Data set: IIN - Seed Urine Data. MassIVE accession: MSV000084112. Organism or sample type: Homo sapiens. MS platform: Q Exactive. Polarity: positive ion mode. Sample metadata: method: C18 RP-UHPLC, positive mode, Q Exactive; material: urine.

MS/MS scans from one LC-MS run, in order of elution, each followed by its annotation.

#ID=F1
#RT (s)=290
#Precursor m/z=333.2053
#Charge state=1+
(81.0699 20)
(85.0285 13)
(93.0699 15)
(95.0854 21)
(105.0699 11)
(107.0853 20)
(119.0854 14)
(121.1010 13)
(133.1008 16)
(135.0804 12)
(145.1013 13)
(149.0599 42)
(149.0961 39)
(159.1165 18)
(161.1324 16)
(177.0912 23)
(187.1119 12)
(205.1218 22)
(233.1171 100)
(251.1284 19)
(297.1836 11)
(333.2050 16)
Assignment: Composition C20H29O4+; not identified further.
Peak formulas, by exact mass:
  333.2050 precursor
  297.1836 C20H25O2+ loss of 2 H2O
  251.1284 C14H19O4+ loss of C6H10
  233.1171 C14H17O3+
  205.1218 C13H17O2+
  187.1119 C13H15O+
  177.0912 C11H13O2+
  161.1324 C12H17+
  159.1165 C12H15+
  149.0961 C10H13O+
  149.0599 C9H9O2+
  145.1013 C11H13+
  135.0804 C9H11O+
  133.1008 C10H13+
  121.1010 C9H13+
  119.0854 C9H11+
  107.0853 C8H11+
  105.0699 C8H9+
  95.0854 C7H11+
  93.0699 C7H9+
  85.0285 C4H5O2+
  81.0699 C6H9+

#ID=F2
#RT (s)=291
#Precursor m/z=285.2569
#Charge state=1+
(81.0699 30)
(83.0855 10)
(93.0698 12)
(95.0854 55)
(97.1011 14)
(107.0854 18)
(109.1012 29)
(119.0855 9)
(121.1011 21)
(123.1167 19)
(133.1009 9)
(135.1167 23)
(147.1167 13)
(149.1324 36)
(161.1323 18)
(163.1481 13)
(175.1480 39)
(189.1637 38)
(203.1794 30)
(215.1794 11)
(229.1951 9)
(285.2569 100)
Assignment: Composition C21H33+; not identified further.
Candidates, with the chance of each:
  pregnanediol, CC(O)C1CCC2C3CCC4CC(O)CCC4(C)C3CCC12C as [M+H-2H2O]+, p=0.30
  C=C1CCC(=CC=C2CCCC3(C)C(C)CCC23)CC1C as [M+H]+, p=0.06
  bolasterone m, CC1CC2CC(O)CCC2(C)C2CCC3(C)C(CCC3(C)O)C12 as [M+H-2H2O]+, p=0.03
  something else, p=0.61
Peak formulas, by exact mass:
  285.2569 precursor
  229.1951 C17H25+ loss of C4H8
  215.1794 C16H23+ loss of C5H10
  203.1794 C15H23+ loss of C6H10
  189.1637 C14H21+ loss of C7H12
  175.1480 C13H19+
  163.1481 C12H19+
  161.1323 C12H17+
  149.1324 C11H17+
  147.1167 C11H15+
  135.1167 C10H15+
  133.1009 C10H13+
  123.1167 C9H15+
  121.1011 C9H13+
  119.0855 C9H11+
  109.1012 C8H13+
  107.0854 C8H11+
  97.1011 C7H13+
  95.0854 C7H11+
  93.0698 C7H9+
  83.0855 C6H11+
  81.0699 C6H9+

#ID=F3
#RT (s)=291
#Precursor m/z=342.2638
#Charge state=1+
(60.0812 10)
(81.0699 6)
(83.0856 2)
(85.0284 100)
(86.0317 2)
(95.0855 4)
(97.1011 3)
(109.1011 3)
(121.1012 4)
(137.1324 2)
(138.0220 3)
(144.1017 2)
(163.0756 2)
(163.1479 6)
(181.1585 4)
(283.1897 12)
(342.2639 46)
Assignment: Lipid: CAR 12:1 (C19H35NO4, [M+H]+).
Peak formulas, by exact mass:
  342.2639 precursor
  283.1897 C16H27O4+ loss of C3H9N
  181.1585 C12H21O+
  163.1479 C12H19+
  85.0284 C4H5O2+
  81.0699 C6H9+
  60.0812 C3H10N+

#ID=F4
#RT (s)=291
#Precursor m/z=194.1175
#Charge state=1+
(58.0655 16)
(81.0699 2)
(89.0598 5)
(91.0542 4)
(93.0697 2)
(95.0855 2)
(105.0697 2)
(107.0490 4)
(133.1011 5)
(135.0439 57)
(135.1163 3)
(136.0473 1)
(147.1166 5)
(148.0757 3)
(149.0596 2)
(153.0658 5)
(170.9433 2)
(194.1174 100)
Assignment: Composition C11H16NO2+; not identified further.
Candidates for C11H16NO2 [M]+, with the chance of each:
  (4-carboxyphenyl)methyl-trimethylazanium, C[N+](C)(C)Cc1ccc(C(=O)O)cc1, p=0.15
  something else, p=0.85
Peak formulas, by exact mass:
  194.1174 precursor
  148.0757 C9H10NO+ loss of C2H6O
  135.1163 C10H15+ loss of CHNO2
  135.0439 C8H7O2+ loss of C3H9N
  133.1011 C10H13+ loss of CH3NO2
  107.0490 C7H7O+ loss of C4H9NO
  91.0542 C7H7+
  58.0655 C3H8N+

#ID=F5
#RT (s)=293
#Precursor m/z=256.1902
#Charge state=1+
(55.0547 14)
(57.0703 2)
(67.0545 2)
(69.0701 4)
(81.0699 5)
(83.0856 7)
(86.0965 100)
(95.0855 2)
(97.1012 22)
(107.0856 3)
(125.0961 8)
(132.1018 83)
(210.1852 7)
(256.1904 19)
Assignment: C14H26NO3+; most likely C14H25NO3 as [M+H]+. No structure assigned. Class: Carboxylic acids and derivatives.
Peak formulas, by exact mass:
  256.1904 precursor
  210.1852 C13H24NO+ loss of CH2O2
  132.1018 C6H14NO2+
  125.0961 C8H13O+
  97.1012 C7H13+
  86.0965 C5H12N+
  83.0856 C6H11+
  81.0699 C6H9+
  69.0701 C5H9+
  55.0547 C4H7+

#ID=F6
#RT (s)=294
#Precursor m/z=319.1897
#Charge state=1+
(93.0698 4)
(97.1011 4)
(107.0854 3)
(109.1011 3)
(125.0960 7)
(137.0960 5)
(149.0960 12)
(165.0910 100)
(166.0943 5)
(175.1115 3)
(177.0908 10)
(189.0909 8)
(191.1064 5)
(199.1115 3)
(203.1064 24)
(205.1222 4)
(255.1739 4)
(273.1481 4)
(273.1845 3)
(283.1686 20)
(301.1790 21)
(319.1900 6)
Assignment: Composition C19H27O4+; not identified further.
Peak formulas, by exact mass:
  319.1900 precursor
  301.1790 C19H25O3+ loss of H2O
  283.1686 C19H23O2+ loss of 2 H2O
  203.1064 C13H15O2+
  191.1064 C12H15O2+
  189.0909 C12H13O2+
  177.0908 C11H13O2+
  165.0910 C10H13O2+
  149.0960 C10H13O+
  137.0960 C9H13O+
  125.0960 C8H13O+
  97.1011 C7H13+
  93.0698 C7H9+

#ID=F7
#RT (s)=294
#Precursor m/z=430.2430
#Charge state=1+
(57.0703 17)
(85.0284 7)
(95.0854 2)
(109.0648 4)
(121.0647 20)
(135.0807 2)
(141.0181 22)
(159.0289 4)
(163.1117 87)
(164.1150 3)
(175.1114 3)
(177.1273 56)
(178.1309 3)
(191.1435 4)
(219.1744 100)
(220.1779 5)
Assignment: C21H36NO8+; most likely C21H32O8 as [M+NH4]+. No structure assigned.
Peak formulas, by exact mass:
  219.1744 C15H23O+
  177.1273 C12H17O+
  163.1117 C11H15O+
  159.0289 C6H7O5+
  141.0181 C6H5O4+
  121.0647 C8H9O+
  85.0284 C4H5O2+
  57.0703 C4H9+

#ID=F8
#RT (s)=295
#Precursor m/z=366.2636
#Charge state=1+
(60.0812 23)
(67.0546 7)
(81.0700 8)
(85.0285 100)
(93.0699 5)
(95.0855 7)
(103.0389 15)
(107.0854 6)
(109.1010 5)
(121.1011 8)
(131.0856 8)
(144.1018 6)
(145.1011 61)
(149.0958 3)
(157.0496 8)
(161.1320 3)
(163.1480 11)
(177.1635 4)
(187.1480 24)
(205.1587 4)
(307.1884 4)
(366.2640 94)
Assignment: Lipid: CAR 14:3 (C21H35NO4, [M+H]+).
Peak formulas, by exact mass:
  366.2640 precursor
  205.1587 C14H21O+
  187.1480 C14H19+
  163.1480 C12H19+
  157.0496 C7H9O4+
  145.1011 C11H13+
  144.1018 C7H14NO2+
  131.0856 C10H11+
  121.1011 C9H13+
  109.1010 C8H13+
  107.0854 C8H11+
  103.0389 C4H7O3+
  95.0855 C7H11+
  93.0699 C7H9+
  85.0285 C4H5O2+
  81.0700 C6H9+
  67.0546 C5H7+
  60.0812 C3H10N+

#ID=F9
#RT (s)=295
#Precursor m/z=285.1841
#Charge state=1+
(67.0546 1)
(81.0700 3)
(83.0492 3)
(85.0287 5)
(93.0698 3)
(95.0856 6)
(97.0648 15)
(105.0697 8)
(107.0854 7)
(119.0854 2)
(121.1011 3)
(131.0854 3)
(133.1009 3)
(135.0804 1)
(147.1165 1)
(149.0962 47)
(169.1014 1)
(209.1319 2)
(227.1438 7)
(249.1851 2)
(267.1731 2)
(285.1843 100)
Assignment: Composition C19H25O2+; not identified further.
Peak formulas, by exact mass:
  285.1843 precursor
  227.1438 C16H19O+ loss of C3H6O
  149.0962 C10H13O+
  133.1009 C10H13+
  131.0854 C10H11+
  121.1011 C9H13+
  107.0854 C8H11+
  105.0697 C8H9+
  97.0648 C6H9O+
  95.0856 C7H11+
  93.0698 C7H9+
  85.0287 C4H5O2+
  83.0492 C5H7O+
  81.0700 C6H9+

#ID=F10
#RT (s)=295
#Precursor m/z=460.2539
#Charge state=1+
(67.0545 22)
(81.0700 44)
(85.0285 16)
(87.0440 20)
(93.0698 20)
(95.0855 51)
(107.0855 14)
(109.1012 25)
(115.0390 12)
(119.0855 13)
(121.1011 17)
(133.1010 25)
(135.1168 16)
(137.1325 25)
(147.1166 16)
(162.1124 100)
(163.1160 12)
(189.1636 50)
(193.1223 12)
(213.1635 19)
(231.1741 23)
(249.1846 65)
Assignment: Composition C22H38NO9+; not identified further.
Peak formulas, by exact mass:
  249.1846 C16H25O2+
  231.1741 C16H23O+
  213.1635 C16H21+
  193.1223 C12H17O2+
  189.1636 C14H21+
  162.1124 C7H16NO3+
  147.1166 C11H15+
  137.1325 C10H17+
  135.1168 C10H15+
  133.1010 C10H13+
  121.1011 C9H13+
  119.0855 C9H11+
  115.0390 C5H7O3+
  109.1012 C8H13+
  107.0855 C8H11+
  95.0855 C7H11+
  93.0698 C7H9+
  87.0440 C4H7O2+
  85.0285 C4H5O2+
  81.0700 C6H9+
  67.0545 C5H7+

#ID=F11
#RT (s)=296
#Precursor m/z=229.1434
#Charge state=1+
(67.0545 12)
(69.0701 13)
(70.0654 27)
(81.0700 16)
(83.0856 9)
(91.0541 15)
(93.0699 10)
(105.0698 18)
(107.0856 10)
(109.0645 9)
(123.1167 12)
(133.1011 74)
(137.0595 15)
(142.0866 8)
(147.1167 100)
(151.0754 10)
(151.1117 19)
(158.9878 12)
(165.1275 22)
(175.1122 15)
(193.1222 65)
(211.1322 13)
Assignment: C12H21O4+ fits the precursor and fragments; [M+H]+ of C12H20O4. Structure not assigned.
Peak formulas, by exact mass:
  211.1322 C12H19O3+ loss of H2O
  193.1222 C12H17O2+ loss of 2 H2O
  175.1122 C12H15O+ loss of 3 H2O
  165.1275 C11H17O+ loss of CH2O2 + H2O
  151.1117 C10H15O+ loss of C2H6O3
  151.0754 C9H11O2+ loss of C3H10O2
  147.1167 C11H15+ loss of CH6O4
  133.1011 C10H13+ loss of C2H8O4
  123.1167 C9H15+
  109.0645 C7H9O+
  107.0856 C8H11+
  105.0698 C8H9+
  93.0699 C7H9+
  91.0541 C7H7+
  83.0856 C6H11+
  81.0700 C6H9+
  69.0701 C5H9+
  67.0545 C5H7+

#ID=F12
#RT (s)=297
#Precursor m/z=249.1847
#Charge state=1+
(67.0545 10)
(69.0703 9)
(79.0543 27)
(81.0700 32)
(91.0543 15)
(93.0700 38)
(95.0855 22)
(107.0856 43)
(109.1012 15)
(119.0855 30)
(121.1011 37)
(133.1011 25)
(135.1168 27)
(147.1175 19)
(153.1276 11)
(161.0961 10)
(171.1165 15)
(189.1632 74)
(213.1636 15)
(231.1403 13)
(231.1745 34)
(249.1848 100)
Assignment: Composition C16H25O2+; not identified further.
Peak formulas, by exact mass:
  249.1848 precursor
  231.1745 C16H23O+ loss of H2O
  213.1636 C16H21+ loss of 2 H2O
  189.1632 C14H21+ loss of C2H4O2
  171.1165 C13H15+ loss of C3H10O2
  161.0961 C11H13O+ loss of C5H12O
  153.1276 C10H17O+ loss of C6H8O
  147.1175 C11H15+
  135.1168 C10H15+
  133.1011 C10H13+
  121.1011 C9H13+
  119.0855 C9H11+
  109.1012 C8H13+
  107.0856 C8H11+
  95.0855 C7H11+
  93.0700 C7H9+
  91.0543 C7H7+
  81.0700 C6H9+
  79.0543 C6H7+
  69.0703 C5H9+
  67.0545 C5H7+

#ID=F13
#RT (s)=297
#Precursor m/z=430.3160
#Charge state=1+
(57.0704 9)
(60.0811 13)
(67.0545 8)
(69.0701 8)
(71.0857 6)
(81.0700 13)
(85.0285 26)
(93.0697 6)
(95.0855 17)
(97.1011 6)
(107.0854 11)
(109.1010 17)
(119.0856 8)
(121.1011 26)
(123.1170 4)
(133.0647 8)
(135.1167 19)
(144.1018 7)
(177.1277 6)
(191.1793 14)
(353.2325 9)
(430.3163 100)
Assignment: acylcarnitine; CAR 16:1;O2; C23H43NO6; [M+H]+.
Peak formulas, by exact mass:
  430.3163 precursor
  353.2325 C20H33O5+ loss of C3H11NO
  191.1793 C14H23+
  177.1277 C12H17O+
  144.1018 C7H14NO2+
  135.1167 C10H15+
  133.0647 C9H9O+
  123.1170 C9H15+
  121.1011 C9H13+
  119.0856 C9H11+
  109.1010 C8H13+
  107.0854 C8H11+
  97.1011 C7H13+
  95.0855 C7H11+
  93.0697 C7H9+
  85.0285 C4H5O2+
  81.0700 C6H9+
  71.0857 C5H11+
  69.0701 C5H9+
  67.0545 C5H7+
  60.0811 C3H10N+
  57.0704 C4H9+

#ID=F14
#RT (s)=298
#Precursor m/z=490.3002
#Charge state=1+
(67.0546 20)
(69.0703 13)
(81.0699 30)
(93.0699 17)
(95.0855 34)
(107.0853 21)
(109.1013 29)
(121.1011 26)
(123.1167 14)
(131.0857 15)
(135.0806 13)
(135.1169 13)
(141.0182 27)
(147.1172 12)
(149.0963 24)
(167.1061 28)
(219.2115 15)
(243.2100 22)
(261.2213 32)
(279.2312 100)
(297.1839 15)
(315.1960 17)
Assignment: C24H44NO9+; most likely C24H40O9 as [M+NH4]+. No structure assigned. Class: Fatty Acyls.
Peak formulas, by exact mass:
  279.2312 C18H31O2+
  261.2213 C18H29O+
  243.2100 C18H27+
  219.2115 C16H27+
  167.1061 C10H15O2+
  149.0963 C10H13O+
  147.1172 C11H15+
  141.0182 C6H5O4+
  135.1169 C10H15+
  135.0806 C9H11O+
  131.0857 C10H11+
  123.1167 C9H15+
  121.1011 C9H13+
  109.1013 C8H13+
  107.0853 C8H11+
  95.0855 C7H11+
  93.0699 C7H9+
  81.0699 C6H9+
  69.0703 C5H9+
  67.0546 C5H7+

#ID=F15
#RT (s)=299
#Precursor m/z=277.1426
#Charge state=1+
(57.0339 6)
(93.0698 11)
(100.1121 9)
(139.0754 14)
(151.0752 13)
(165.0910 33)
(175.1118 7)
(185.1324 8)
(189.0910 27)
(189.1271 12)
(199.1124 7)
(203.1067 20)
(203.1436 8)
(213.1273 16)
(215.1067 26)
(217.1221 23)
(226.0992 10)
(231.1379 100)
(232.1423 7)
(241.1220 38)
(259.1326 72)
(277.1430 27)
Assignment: Composition C16H21O4+; not identified further.
Peak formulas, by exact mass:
  277.1430 precursor
  259.1326 C16H19O3+ loss of H2O
  241.1220 C16H17O2+ loss of 2 H2O
  231.1379 C15H19O2+ loss of CH2O2
  226.0992 C15H14O2+•
  217.1221 C14H17O2+ loss of C2H4O2
  215.1067 C14H15O2+ loss of C2H6O2
  213.1273 C15H17O+ loss of CH2O2 + H2O
  203.1436 C14H19O+ loss of C2H2O3
  203.1067 C13H15O2+ loss of C3H6O2
  199.1124 C14H15O+ loss of C2H6O3
  189.1271 C13H17O+ loss of C3H4O3
  189.0910 C12H13O2+ loss of C4H8O2
  185.1324 C14H17+ loss of C2H4O4
  175.1118 C12H15O+
  165.0910 C10H13O2+
  151.0752 C9H11O2+
  139.0754 C8H11O2+
  93.0698 C7H9+
  57.0339 C3H5O+

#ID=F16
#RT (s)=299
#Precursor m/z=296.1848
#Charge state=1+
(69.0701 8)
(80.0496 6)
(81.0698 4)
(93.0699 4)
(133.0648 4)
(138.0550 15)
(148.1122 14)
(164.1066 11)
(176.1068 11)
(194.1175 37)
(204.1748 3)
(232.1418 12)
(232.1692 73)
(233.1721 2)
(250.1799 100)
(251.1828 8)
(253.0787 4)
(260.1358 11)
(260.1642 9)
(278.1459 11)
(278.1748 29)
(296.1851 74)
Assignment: C16H26NO4+; most likely C16H25NO4 as [M+H]+. No structure assigned.
Peak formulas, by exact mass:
  296.1851 precursor
  278.1748 C16H24NO3+ loss of H2O
  260.1642 C16H22NO2+ loss of 2 H2O
  250.1799 C15H24NO2+ loss of CH2O2
  232.1692 C15H22NO+ loss of CH2O2 + H2O
  194.1175 C11H16NO2+
  176.1068 C11H14NO+
  164.1066 C10H14NO+
  148.1122 C10H14N+
  138.0550 C7H8NO2+
  81.0698 C6H9+
  80.0496 C5H6N+
  69.0701 C5H9+

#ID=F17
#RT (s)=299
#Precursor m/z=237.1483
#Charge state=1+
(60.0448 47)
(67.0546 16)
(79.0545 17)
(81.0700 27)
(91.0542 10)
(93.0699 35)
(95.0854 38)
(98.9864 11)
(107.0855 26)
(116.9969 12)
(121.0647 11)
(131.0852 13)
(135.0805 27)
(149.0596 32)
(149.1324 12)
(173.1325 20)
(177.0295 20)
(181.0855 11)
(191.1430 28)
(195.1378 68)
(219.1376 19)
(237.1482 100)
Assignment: Composition C14H21O3+; not identified further.
Peak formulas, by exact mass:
  237.1482 precursor
  219.1376 C14H19O2+ loss of H2O
  195.1378 C12H19O2+ loss of C2H2O
  191.1430 C13H19O+ loss of CH2O2
  181.0855 C10H13O3+ loss of C4H8
  173.1325 C13H17+ loss of CH2O2 + H2O
  149.1324 C11H17+ loss of C3H4O3
  149.0596 C9H9O2+ loss of C5H12O
  135.0805 C9H11O+
  131.0852 C10H11+
  121.0647 C8H9O+
  107.0855 C8H11+
  95.0854 C7H11+
  93.0699 C7H9+
  91.0542 C7H7+
  81.0700 C6H9+
  79.0545 C6H7+
  67.0546 C5H7+

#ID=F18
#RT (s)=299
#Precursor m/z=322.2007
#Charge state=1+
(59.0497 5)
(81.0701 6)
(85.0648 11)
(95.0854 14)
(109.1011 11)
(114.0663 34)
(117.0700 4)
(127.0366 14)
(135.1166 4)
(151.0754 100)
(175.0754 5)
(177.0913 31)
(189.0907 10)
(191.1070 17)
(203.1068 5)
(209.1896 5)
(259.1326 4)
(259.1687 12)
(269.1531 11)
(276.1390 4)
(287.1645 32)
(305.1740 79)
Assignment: C18H28NO4+; most likely C18H24O4 as [M+NH4]+. No structure assigned.
Candidates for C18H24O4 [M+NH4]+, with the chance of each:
  CC(=CCCC1(C)CCc2cc(O)c(C)c(C)c2O1)C(=O)O (in silico), p=0.15
  something else, p=0.85
Peak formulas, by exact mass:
  305.1740 C18H25O4+ loss of NH3
  287.1645 C18H23O3+ loss of H2O + NH3
  269.1531 C18H21O2+ loss of 2 H2O + NH3
  259.1687 C17H23O2+ loss of CH5NO2
  259.1326 C16H19O3+ loss of C2H9NO
  209.1896 C14H25O+
  203.1068 C13H15O2+
  191.1070 C12H15O2+
  189.0907 C12H13O2+
  177.0913 C11H13O2+
  175.0754 C11H11O2+
  151.0754 C9H11O2+
  109.1011 C8H13+
  95.0854 C7H11+
  85.0648 C5H9O+
  81.0701 C6H9+
  59.0497 C3H7O+

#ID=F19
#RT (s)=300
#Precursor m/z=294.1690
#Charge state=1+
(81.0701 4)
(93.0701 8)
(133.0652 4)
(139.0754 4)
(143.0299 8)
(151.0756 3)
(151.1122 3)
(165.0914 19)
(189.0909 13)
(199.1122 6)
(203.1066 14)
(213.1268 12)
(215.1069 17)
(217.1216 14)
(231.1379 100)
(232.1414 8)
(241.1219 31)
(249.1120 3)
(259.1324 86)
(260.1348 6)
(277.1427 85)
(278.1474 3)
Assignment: C16H24NO4+; most likely C16H20O4 as [M+NH4]+. No structure assigned.
Candidates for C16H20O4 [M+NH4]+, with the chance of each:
  CC1=C(C)C(=O)C(CCC2(C)CCC(=O)O2)=C(C)C1=O, p=0.24
  CC(=CCC1=C(C)C(=O)C(C)=C(C)C1=O)CCC(=O)O, p=0.16
  something else, p=0.60
Peak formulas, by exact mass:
  277.1427 C16H21O4+ loss of NH3
  259.1324 C16H19O3+ loss of H2O + NH3
  241.1219 C16H17O2+ loss of 2 H2O + NH3
  231.1379 C15H19O2+ loss of CH5NO2
  217.1216 C14H17O2+ loss of C2H7NO2
  215.1069 C14H15O2+ loss of C2H9NO2
  213.1268 C15H17O+ loss of CH7NO3
  203.1066 C13H15O2+ loss of C3H9NO2
  199.1122 C14H15O+ loss of C2H9NO3
  189.0909 C12H13O2+
  165.0914 C10H13O2+
  93.0701 C7H9+

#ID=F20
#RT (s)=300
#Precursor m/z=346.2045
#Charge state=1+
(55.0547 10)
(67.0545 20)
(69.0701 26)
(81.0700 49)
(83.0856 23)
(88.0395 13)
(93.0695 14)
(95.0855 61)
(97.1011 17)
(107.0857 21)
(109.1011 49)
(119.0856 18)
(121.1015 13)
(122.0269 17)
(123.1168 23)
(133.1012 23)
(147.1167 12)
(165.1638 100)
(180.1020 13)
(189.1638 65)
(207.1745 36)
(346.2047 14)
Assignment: Composition C17H32NO4S+; not identified further.
Peak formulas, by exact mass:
  346.2047 precursor
  207.1745 C14H23O+
  189.1638 C14H21+
  180.1020 C10H14NO2+
  165.1638 C12H21+
  147.1167 C11H15+
  133.1012 C10H13+
  123.1168 C9H15+
  122.0269 C3H8NO2S+
  121.1015 C9H13+
  119.0856 C9H11+
  109.1011 C8H13+
  107.0857 C8H11+
  97.1011 C7H13+
  95.0855 C7H11+
  93.0695 C7H9+
  88.0395 C3H6NO2+
  83.0856 C6H11+
  81.0700 C6H9+
  69.0701 C5H9+
  67.0545 C5H7+
  55.0547 C4H7+

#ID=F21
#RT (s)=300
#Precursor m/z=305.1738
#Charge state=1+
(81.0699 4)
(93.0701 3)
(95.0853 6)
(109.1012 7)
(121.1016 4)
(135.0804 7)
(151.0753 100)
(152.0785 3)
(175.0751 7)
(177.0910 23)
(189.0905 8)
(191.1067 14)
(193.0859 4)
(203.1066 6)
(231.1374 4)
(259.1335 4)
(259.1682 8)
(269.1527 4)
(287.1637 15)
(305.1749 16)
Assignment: Composition C18H25O4+; not identified further. Class: Benzopyrans. Possibly an in-source product of F18.
Peak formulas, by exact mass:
  305.1749 precursor
  287.1637 C18H23O3+ loss of H2O
  269.1527 C18H21O2+ loss of 2 H2O
  259.1682 C17H23O2+ loss of CH2O2
  203.1066 C13H15O2+
  191.1067 C12H15O2+
  189.0905 C12H13O2+
  177.0910 C11H13O2+
  175.0751 C11H11O2+
  151.0753 C9H11O2+
  135.0804 C9H11O+
  109.1012 C8H13+
  95.0853 C7H11+
  81.0699 C6H9+

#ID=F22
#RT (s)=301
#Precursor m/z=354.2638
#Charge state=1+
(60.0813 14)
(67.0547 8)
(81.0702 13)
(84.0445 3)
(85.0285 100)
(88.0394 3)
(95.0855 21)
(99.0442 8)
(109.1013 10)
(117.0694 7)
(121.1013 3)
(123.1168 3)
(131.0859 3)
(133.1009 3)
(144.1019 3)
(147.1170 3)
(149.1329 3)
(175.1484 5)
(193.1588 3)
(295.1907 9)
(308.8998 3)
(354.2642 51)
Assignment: acylcarnitine; CAR 13:2; C20H35NO4; [M+H]+.
Peak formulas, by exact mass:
  354.2642 precursor
  295.1907 C17H27O4+ loss of C3H9N
  175.1484 C13H19+
  117.0694 C9H9+
  109.1013 C8H13+
  99.0442 C5H7O2+
  95.0855 C7H11+
  85.0285 C4H5O2+
  81.0702 C6H9+
  67.0547 C5H7+
  60.0813 C3H10N+

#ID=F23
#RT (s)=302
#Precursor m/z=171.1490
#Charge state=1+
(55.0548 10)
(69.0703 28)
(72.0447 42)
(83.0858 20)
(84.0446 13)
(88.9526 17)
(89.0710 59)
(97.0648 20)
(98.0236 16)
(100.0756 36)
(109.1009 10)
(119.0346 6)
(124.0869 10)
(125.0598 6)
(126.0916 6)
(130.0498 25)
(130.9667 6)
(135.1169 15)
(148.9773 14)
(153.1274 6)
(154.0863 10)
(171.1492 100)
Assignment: C9H19N2O+; most likely C9H18N2O as [M+H]+. No structure assigned.
Peak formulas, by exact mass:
  171.1492 precursor
  126.0916 C7H12NO+ loss of C2H7N
  109.1009 C8H13+ loss of CH6N2O
  100.0756 C5H10NO+ loss of C4H9N
  97.0648 C6H9O+ loss of C3H10N2
  89.0710 C3H9N2O+ loss of C6H10
  84.0446 C4H6NO+ loss of C5H13N
  83.0858 C6H11+ loss of C3H8N2O
  72.0447 C3H6NO+ loss of C6H13N
  69.0703 C5H9+
  55.0548 C4H7+

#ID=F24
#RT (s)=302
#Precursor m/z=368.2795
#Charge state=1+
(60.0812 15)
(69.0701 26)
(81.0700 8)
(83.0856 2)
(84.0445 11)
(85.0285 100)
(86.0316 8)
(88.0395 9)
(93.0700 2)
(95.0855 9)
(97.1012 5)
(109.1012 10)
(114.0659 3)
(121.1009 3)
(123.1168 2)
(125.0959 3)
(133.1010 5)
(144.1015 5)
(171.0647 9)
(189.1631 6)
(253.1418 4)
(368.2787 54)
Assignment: Composition C21H38NO4+; not identified further. Class: Fatty Acyls.
Peak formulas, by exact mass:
  368.2787 precursor
  189.1631 C14H21+
  171.0647 C8H11O4+
  144.1015 C7H14NO2+
  133.1010 C10H13+
  109.1012 C8H13+
  97.1012 C7H13+
  95.0855 C7H11+
  88.0395 C3H6NO2+
  85.0285 C4H5O2+
  84.0445 C4H6NO+
  81.0700 C6H9+
  69.0701 C5H9+
  60.0812 C3H10N+

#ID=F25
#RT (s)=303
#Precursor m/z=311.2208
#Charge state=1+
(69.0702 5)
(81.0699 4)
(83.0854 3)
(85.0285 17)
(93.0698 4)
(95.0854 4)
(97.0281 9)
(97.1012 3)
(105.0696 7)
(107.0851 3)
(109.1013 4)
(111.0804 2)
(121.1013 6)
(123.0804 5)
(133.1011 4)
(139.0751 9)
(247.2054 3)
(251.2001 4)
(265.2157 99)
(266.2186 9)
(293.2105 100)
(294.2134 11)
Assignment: Composition C18H31O4+; not identified further.
Peak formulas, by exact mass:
  293.2105 C18H29O3+ loss of H2O
  265.2157 C17H29O2+ loss of CH2O2
  251.2001 C16H27O2+ loss of C2H4O2
  139.0751 C8H11O2+
  123.0804 C8H11O+
  121.1013 C9H13+
  105.0696 C8H9+
  97.0281 C5H5O2+
  95.0854 C7H11+
  85.0285 C4H5O2+
  81.0699 C6H9+
  69.0702 C5H9+
